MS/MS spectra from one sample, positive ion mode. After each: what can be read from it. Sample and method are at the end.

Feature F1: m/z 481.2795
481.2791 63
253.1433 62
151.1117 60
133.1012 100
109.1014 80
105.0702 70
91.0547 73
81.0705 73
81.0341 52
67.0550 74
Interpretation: Peaks explained: 133.1012 C10H13+, 109.1014 C8H13+, 67.0550 C5H7+. Ion formula C26H41O8+; adduct and structure open. Collision energy 27.5.

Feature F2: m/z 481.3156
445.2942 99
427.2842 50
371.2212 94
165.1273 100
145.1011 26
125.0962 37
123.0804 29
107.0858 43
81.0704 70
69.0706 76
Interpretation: Fragment formulas: 445.2942 C27H41O5+, 165.1273 C11H17O+. Ion formula C27H45O7+; adduct and structure open. Collision energy 27.5.
Chance of each structure for C27H44O7 [M+H]+: Ecdysterone, CC(C)(O)CCC(O)C(C)(O)C1CCC2(O)C3=CC(=O)C4CC(O)C(O)CC4(C)C3CCC12C: 12%; not listed: 88%

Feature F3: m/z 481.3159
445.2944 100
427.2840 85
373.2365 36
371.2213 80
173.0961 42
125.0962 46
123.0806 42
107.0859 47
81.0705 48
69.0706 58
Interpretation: Ion formula C27H45O7+; adduct and structure open. Collision energy 27.5.
Chance of each structure for C27H44O7 [M+H]+: Ecdysterone, CC(C)(O)CCC(O)C(C)(O)C1CCC2(O)C3=CC(=O)C4CC(O)C(O)CC4(C)C3CCC12C: 12%; not listed: 88%

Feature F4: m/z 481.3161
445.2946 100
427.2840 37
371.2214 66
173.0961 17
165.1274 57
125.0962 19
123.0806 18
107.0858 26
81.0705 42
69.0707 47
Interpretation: [M+H]+, C27H44O7, CC(C)(O)CCC(O)C(C)(O)C1CCC2(O)C3=CC(=O)C4CC(O)C(O)CC4(C)C3CCC12C, Ecdysterone [level 2] Ambiguous: CC(C)(O)CCC(O)C(C)(O)C1CCC2(O)C3=C(CCC12C)C1(C)CC(O)C(O)CC1C(=O)C3 fits too. Collision energy 27.5.

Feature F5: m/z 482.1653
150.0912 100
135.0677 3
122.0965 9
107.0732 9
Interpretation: Precursor ion composition C22H28NO11+; no structure assigned. Collision energy 27.5.

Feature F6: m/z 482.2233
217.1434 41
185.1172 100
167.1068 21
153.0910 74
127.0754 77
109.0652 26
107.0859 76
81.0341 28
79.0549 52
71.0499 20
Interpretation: Formula C20H32O12 ([M+NH4]+), rings plus double bonds: 5. No structure assigned. Collision energy 27.5.

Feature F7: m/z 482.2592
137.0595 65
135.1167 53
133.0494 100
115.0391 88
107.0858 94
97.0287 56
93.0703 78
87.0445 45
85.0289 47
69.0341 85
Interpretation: C21H40NO11+; most likely C21H36O11 as [M+NH4]+. No structure assigned. Collision energy 27.5.

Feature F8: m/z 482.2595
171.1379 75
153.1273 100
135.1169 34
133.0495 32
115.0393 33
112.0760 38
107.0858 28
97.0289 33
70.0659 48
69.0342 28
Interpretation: Assigned ions: 171.1379 C10H19O2+, 153.1273 C10H17O+, 135.1169 C10H15+, 133.0495 C5H9O4+, 115.0393 C5H7O3+, 97.0289 C5H5O2+. Ion formula C21H40NO11+; adduct and structure open. Collision energy 27.5.

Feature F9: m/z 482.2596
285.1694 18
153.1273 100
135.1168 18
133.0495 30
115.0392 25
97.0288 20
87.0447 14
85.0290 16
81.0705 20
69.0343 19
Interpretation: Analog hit: a known compound | CC(O)C=CC1C(C)CC(OC2OC(COC3OCC(O)(CO)C3O)C(O)C(O)C2O)CC1(C)C | [M+NH4]+ | delta -42.0470 | -C3H6. (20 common, 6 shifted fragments) So [M+NH4]+ of C21H36O11. The formula is firmer than the structure. Collision energy 27.5.

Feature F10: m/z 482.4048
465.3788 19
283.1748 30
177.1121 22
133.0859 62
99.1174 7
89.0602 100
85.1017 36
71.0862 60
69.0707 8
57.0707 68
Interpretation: C25H56NO7+; most likely C25H52O7 as [M+NH4]+. No structure assigned. Collision energy 27.5.
Chance of each structure for C25H52O7 [M+NH4]+: CCCCCCCCCCCCCOCCOCCOCCOCCOCCOCCO: 30%; CC(C)CCCCCCCCCCOCCOCCOCCOCCOCCOCCO: 10%; not listed: 60%

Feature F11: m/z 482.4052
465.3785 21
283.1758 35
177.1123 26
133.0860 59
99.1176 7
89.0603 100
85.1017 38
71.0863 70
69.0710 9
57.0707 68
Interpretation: Main product ions: 283.1758 C12H27O7+, 85.1017 C6H13+, 71.0863 C5H11+, 57.0707 C4H9+. C25H56NO7+; most likely C25H52O7 as [M+NH4]+. No structure assigned. Collision energy 27.5.
Chance of each structure for C25H52O7 [M+NH4]+: CCCCCCCCCCCCCOCCOCCOCCOCCOCCOCCO: 30%; CC(C)CCCCCCCCCCOCCOCCOCCOCCOCCOCCO: 11%; not listed: 59%

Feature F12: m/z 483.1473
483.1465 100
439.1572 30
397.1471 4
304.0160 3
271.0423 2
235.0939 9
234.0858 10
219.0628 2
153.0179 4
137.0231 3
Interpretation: Fragments: 439.1572 C19H28NaO10+, 397.1471 C17H26NaO9+, 235.0939 C11H16NaO4+, 219.0628 C10H12NaO4+, 153.0179 C7H5O4+, 137.0231 C7H5O3+. C20H28NaO12+; most likely C20H28O12 as [M+Na]+. No structure assigned. Collision energy 27.5.
Chance of each structure for C20H28O12 [M+Na]+: COc1cc(CCCO)cc(OC)c1OC1OC(COC(=O)CC(=O)O)C(O)C(O)C1O (in silico): 15%; not listed: 85%

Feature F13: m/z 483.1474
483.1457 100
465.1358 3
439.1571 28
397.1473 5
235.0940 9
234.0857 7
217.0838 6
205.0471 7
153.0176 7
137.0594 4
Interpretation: C20H28NaO12+; most likely C20H28O12 as [M+Na]+. No structure assigned. Collision energy 27.5.
Chance of each structure for C20H28O12 [M+Na]+: COc1cc(CCCO)cc(OC)c1OC1OC(COC(=O)CC(=O)O)C(O)C(O)C1O (in silico): 15%; not listed: 85%

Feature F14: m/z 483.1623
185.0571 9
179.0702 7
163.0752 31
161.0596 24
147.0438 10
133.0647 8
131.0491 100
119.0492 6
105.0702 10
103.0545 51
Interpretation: C24H28NaO9+; most likely C24H28O9 as [M+Na]+. No structure assigned. Collision energy 27.5.
Chance of each structure for C24H28O9 [M+Na]+: COc1cc(C(O)C(COC(C)=O)Oc2ccc(C=CCOC(C)=O)cc2OC)ccc1O: 50%; COc1cc(C(O)C(COC(C)=O)Oc2ccc(C=CCOC(C)=O)cc2)cc(OC)c1O: 4%; not listed: 46%

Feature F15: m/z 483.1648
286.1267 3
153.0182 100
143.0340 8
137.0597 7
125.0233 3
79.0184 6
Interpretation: Main product ions: 153.0182 C7H5O4+, 143.0340 C6H7O4+, 137.0597 C8H9O2+, 79.0184 C5H3O+. Tentative composition C26H27O9+. Collision energy 27.5.

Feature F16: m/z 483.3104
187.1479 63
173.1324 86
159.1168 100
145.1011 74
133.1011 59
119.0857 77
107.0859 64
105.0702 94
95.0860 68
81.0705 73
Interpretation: Assigned ions: 173.1324 C13H17+, 159.1168 C12H15+, 105.0702 C8H9+. Ion formula C30H43O5+; adduct and structure open. Collision energy 27.5.

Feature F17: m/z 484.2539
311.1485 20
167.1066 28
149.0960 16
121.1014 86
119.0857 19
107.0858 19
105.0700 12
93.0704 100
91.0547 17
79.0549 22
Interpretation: Assigned ions: 311.1485 C16H23O6+, 167.1066 C10H15O2+, 121.1014 C9H13+, 119.0857 C9H11+, 93.0704 C7H9+, 79.0549 C6H7+. C24H38NO9+; most likely C24H34O9 as [M+NH4]+. No structure assigned. Collision energy 27.5.

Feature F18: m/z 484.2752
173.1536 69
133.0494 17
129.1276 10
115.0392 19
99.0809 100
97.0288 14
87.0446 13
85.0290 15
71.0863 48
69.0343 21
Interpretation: C21H42NO11+; most likely C21H38O11 as [M+NH4]+. No structure assigned. Collision energy 27.5.

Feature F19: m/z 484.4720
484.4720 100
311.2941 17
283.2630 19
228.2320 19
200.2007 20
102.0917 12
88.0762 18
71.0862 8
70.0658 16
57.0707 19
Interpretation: Ion formula C30H62NO3+; adduct and structure open. Collision energy 27.5.

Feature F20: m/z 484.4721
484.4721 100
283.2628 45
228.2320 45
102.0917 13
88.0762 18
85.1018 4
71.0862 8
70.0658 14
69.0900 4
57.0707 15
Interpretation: Main product ions: 283.2628 C18H35O2+, 228.2320 C14H30NO+, 57.0707 C4H9+. Ion formula C30H62NO3+; adduct and structure open. Collision energy 27.5.

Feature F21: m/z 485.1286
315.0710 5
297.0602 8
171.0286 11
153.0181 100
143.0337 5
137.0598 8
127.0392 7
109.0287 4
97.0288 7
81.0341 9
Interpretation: Ion formula C21H25O13+; adduct and structure open. Collision energy 27.5.

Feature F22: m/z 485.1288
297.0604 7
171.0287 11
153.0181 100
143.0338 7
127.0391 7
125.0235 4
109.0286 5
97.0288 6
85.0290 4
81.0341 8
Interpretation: Main product ions: 297.0604 C13H13O8+, 171.0287 C7H7O5+, 153.0181 C7H5O4+, 143.0338 C6H7O4+, 127.0391 C6H7O3+, 81.0341 C5H5O+. Ion formula C21H25O13+; adduct and structure open. Likely class: Organooxygen compounds. Collision energy 27.5.

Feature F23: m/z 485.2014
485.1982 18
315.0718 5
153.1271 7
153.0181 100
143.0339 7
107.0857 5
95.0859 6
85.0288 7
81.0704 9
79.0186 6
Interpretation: Ion formula C23H33O11+; adduct and structure open. Collision energy 27.5.

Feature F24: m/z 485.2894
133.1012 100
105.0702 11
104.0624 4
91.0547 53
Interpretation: C29H40O6, [M+H]+: CCCc1ccc(C2OC(C(O)CO)C3OC(c4ccc(CCC)cc4)OC(CCC)C3O2)cc1 or an isomer (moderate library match). Collision energy 27.5.

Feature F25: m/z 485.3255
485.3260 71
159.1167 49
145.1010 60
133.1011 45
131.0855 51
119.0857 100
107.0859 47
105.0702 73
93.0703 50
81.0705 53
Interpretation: Main product ions: 145.1010 C11H13+, 119.0857 C9H11+, 105.0702 C8H9+, 81.0705 C6H9+. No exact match. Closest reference: Asiatic Acid, CC1CCC2(C(=O)O)CCC3(C)C(=CCC4C5(C)CC(O)C(O)C(C)(CO)C5CCC43C)C2C1C ([M+H-H2O]+ 471.3469), shifted by +13.9793 (+O -H2). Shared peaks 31, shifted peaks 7. That gives C30H45O5+. Suggests CH2 oxidized to a carbonyl. The formula is firmer than the structure. Collision energy 27.5.

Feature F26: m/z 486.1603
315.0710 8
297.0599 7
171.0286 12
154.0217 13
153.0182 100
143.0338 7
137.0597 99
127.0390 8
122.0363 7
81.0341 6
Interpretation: Assigned ions: 315.0710 C13H15O9+, 297.0599 C13H13O8+, 171.0286 C7H7O5+, 153.0182 C7H5O4+, 137.0597 C8H9O2+, 127.0390 C6H7O3+. C21H28NO12+; most likely C21H24O12 as [M+NH4]+. No structure assigned. Collision energy 27.5.
Chance of each structure for C21H24O12 [M+NH4]+: COc1ccc(CO)cc1OC1OC(COC(=O)c2cc(O)c(O)c(O)c2)C(O)C(O)C1O: 28%; COc1cc(CO)ccc1OC1OC(COC(=O)c2cc(O)c(O)c(O)c2)C(O)C(O)C1O (in silico): 11%; not listed: 61%

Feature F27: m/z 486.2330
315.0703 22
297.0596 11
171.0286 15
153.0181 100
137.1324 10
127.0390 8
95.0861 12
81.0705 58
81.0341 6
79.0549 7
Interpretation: C23H36NO10+; most likely C23H32O10 as [M+NH4]+. No structure assigned. Collision energy 27.5.
Chance of each structure for C23H32O10 [M+NH4]+: CC1=CCC(C(C)(C)OC2OC(COC(=O)c3cc(O)c(O)c(O)c3)C(O)C(O)C2O)CC1: 30%; C=CC(C)(CCC=C(C)C)OC1OC(COC(=O)c2cc(O)c(O)c(O)c2)C(O)C(O)C1O (in silico): 6%; CC(C)=CCCC(C)=CCOC1OC(COC(=O)c2cc(O)c(O)c(O)c2)C(O)C(O)C1O (in silico): 4%; not listed: 60%

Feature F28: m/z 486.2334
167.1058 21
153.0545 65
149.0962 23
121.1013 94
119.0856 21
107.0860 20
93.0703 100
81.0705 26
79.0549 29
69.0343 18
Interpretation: C23H36NO10+; most likely C23H32O10 as [M+NH4]+. No structure assigned. Likely class: Saccharolipids. Collision energy 27.5.

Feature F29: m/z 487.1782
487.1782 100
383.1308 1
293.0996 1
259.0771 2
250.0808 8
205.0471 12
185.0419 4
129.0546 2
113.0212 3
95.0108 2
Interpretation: Fragment formulas: 205.0471 C9H10NaO4+, 185.0419 C6H10NaO5+, 129.0546 C6H9O3+, 113.0212 C3H6NaO3+. C20H32NaO12+; most likely C20H32O12 as [M+Na]+. No structure assigned. Collision energy 27.5.

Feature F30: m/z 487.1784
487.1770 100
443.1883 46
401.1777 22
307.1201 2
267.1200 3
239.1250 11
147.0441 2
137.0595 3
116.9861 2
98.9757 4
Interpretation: Main product ions: 443.1883 C19H32NaO10+, 401.1777 C17H30NaO9+, 239.1250 C11H20NaO4+, 137.0595 C8H9O2+. Ion formula C20H32NaO12+; adduct and structure open. Collision energy 27.5.

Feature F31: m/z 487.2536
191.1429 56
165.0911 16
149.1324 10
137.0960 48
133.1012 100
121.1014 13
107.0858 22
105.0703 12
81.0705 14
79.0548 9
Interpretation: Main product ions: 191.1429 C13H19O+, 133.1012 C10H13+. Ion formula C24H39O10+; adduct and structure open. Likely class: Fatty Acyls. Collision energy 27.5.

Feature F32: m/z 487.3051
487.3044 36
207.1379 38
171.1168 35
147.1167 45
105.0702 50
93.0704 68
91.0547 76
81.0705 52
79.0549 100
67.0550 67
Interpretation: Fragment formulas: 93.0704 C7H9+, 91.0547 C7H7+, 79.0549 C6H7+. Ion formula C29H43O6+; adduct and structure open. Collision energy 27.5.

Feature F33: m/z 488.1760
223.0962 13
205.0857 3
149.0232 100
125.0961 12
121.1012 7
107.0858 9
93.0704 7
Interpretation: C21H30NO12+; most likely C21H26O12 as [M+NH4]+. No structure assigned. Collision energy 27.5.
Chance of each structure for C21H26O12 [M+NH4]+: CCCCOC(=O)c1ccccc1C(=O)OC1OC(COC(=O)CC(=O)O)C(O)C(O)C1O (in silico): 17%; not listed: 83%

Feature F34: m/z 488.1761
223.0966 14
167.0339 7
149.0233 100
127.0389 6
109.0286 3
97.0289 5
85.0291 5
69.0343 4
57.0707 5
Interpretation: C21H30NO12+; most likely C21H26O12 as [M+NH4]+. No structure assigned. Collision energy 27.5.
Chance of each structure for C21H26O12 [M+NH4]+: CCCCOC(=O)c1ccccc1C(=O)OC1OC(COC(=O)CC(=O)O)C(O)C(O)C1O (in silico): 17%; not listed: 83%

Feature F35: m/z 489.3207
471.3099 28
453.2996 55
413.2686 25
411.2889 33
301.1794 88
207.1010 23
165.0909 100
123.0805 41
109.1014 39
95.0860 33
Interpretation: Tentative composition C29H45O6+. Collision energy 27.5.

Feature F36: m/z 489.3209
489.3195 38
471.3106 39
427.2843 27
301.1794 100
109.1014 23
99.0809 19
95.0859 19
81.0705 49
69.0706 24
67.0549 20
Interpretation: Peaks explained: 471.3106 C29H43O5+, 301.1794 C19H25O3+, 81.0705 C6H9+. Ion formula C29H45O6+; adduct and structure open. Collision energy 27.5.

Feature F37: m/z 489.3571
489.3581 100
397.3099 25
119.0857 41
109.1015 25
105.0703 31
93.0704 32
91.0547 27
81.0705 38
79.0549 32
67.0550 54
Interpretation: Peaks explained: 119.0857 C9H11+, 67.0550 C5H7+. Ion formula C30H49O5+; adduct and structure open. Collision energy 27.5.

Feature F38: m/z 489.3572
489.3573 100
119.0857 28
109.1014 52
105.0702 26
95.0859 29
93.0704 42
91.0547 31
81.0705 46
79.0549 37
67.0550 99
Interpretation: Assigned ions: 109.1014 C8H13+, 93.0704 C7H9+, 91.0547 C7H7+, 81.0705 C6H9+, 79.0549 C6H7+, 67.0550 C5H7+. Ion formula C30H49O5+; adduct and structure open. Collision energy 27.5.

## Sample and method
Study organism: Stachyurus yunnanensis
Mass spectrometer: Q Exactive
Data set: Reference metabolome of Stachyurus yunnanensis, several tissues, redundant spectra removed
